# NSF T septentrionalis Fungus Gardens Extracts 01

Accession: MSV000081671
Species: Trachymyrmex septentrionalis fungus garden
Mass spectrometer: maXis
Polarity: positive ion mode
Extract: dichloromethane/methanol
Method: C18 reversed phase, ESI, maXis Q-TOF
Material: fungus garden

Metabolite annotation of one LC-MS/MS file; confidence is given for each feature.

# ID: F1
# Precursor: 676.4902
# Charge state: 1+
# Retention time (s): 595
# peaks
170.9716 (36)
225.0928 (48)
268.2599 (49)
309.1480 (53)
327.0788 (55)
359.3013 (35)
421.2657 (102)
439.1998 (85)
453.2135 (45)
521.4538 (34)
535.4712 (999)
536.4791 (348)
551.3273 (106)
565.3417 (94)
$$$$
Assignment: Fragments: 536.4791 C30H67NO4P+, 535.4712 C34H63O4+, 309.1480 C20H21O3+. Fragments are those of a phosphatidylethanolamine. Mass fits PE 31:1, C36H70NO8P, as [M+H]+.

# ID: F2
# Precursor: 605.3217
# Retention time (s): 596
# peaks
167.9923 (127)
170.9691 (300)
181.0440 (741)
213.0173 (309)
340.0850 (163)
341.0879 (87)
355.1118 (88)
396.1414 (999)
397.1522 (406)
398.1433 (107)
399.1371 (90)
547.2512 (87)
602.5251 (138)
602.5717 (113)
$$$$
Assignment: Not annotated.

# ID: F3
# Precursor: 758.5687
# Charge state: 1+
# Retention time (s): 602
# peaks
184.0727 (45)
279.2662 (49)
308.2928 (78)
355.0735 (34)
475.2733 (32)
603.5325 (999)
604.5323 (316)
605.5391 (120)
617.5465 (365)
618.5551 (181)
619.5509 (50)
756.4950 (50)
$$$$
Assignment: [M+H]+ of PE 37:2, C42H80NO8P (rule-based lipid annotation). Sum composition; the individual chains are not resolved.

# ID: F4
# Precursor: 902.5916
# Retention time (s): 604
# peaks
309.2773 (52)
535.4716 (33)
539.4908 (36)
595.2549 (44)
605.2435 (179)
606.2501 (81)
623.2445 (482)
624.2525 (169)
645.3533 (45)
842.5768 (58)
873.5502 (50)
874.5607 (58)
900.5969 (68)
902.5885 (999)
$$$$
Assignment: No annotation.

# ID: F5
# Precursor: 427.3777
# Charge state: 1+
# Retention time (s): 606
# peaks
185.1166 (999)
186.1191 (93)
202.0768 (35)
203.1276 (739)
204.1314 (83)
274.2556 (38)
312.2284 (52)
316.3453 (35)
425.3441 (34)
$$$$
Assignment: Likely formula C26H50O4 ([M+H]+, ion C26H51O4+). Class: Fatty Acyls.
Candidates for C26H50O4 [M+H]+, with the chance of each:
  Dioctyl sebacate, CCCCCCCCOC(=O)CCCCCCCCC(=O)OCCCCCCCC (0.46)
  bis (2ethylhexyl) sebacate, CCCCC(CC)COC(=O)CCCCCCCCC(=O)OCC(CC)CCCC (0.05)
  other (0.49)

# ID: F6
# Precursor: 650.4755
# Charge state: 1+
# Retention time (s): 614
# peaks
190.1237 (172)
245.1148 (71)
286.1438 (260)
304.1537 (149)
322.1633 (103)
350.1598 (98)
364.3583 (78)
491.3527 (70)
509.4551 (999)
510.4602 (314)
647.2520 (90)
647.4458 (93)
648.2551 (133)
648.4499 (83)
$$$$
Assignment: [M+H]+ of PE 29:0, C34H68NO8P (rule-based lipid annotation).

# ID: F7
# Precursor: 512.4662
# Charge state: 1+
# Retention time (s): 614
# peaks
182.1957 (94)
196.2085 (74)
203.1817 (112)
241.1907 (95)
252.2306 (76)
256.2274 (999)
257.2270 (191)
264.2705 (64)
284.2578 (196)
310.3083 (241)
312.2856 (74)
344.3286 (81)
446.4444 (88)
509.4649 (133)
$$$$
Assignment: Assigned ions: 284.2578 C17H34NO2+, 257.2270 C19H29+, 256.2274 C15H30NO2+. Ion formula C31H62NO4+; adduct and structure open.

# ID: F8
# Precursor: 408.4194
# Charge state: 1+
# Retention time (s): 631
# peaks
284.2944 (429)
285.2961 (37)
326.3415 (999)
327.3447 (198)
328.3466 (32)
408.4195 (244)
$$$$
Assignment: Likely formula C27H53NO ([M+H]+, ion C27H54NO+). Class: Fatty Acyls.

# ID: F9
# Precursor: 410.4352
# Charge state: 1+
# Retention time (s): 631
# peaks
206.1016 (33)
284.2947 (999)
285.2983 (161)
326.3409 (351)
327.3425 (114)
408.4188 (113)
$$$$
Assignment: Likely formula C27H55NO ([M+H]+, ion C27H56NO+). Class: Fatty Acyls.
Candidates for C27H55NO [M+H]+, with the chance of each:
  N-nonyloctadecanamide, CCCCCCCCCCCCCCCCCC(=O)NCCCCCCCCC (0.14)
  N-(7-methyloctyl)octadecanamide, CCCCCCCCCCCCCCCCCC(=O)NCCCCCCC(C)C (0.04)
  other (0.82)

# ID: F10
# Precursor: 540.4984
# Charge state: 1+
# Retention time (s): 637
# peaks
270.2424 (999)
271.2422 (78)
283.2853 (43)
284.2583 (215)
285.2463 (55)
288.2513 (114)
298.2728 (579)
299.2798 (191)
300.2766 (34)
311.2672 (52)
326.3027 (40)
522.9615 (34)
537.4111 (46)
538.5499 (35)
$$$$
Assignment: Ion formula C33H66NO4+; adduct and structure open.

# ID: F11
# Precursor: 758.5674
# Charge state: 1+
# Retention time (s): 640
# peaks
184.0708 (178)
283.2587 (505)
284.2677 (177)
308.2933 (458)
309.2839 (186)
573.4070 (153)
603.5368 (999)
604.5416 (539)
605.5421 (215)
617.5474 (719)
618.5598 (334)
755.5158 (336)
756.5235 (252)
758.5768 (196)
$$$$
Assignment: Main product ions: 617.5474 C40H73O4+, 604.5416 C35H75NO4P+, 603.5368 C39H71O4+. Ion formula C42H81NO8P+; adduct and structure open. Class: Glycerophospholipids.

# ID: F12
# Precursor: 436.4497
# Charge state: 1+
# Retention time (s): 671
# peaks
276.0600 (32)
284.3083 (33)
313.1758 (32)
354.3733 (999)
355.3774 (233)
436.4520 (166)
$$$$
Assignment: Ion formula C29H58NO+; adduct and structure open.
Candidates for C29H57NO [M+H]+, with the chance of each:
  N-cyclohexyl-N-methyldocosanamide, CCCCCCCCCCCCCCCCCCCCCC(=O)N(C)C1CCCCC1 (0.12)
  CCCCCCCCCCCCCCCCCCCCCCC(=O)NC1CCCCC1 (in silico) (0.08)
  other (0.80)

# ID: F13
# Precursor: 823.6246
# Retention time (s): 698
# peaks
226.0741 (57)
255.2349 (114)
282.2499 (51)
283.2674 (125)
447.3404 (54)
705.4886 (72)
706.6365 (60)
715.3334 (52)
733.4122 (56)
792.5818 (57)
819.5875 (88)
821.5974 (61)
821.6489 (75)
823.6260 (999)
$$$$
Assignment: Not annotated.

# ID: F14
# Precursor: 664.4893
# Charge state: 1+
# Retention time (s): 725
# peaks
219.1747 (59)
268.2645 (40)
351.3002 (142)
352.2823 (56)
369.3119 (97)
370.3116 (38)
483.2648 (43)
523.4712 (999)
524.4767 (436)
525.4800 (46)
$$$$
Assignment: PE 30:0, C35H70NO8P, [M+H]+; phosphatidylethanolamine by its class-specific fragments.
